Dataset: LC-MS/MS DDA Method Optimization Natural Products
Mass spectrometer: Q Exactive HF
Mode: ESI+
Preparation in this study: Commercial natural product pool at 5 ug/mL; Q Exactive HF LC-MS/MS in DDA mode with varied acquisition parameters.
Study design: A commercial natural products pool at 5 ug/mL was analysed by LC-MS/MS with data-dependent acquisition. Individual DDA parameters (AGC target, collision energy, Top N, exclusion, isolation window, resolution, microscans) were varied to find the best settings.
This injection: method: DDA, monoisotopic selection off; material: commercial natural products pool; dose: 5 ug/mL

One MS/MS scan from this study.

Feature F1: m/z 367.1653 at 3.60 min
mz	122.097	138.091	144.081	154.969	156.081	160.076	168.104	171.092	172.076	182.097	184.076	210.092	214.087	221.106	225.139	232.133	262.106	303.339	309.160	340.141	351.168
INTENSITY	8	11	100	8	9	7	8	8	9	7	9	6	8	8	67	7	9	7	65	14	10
ann	C8H12N+	C8H12NO+	C10H10N+	-	C11H10N+	C10H10NO+	-	C11H11N2+	C11H10NO+	C13H12N+	C12H10NO+	C14H12NO+	C13H12NO2+	-	C15H17N2+	-	-	-	C19H21N2O2+	-	-
Call: The ion is C21H23N2O4+.
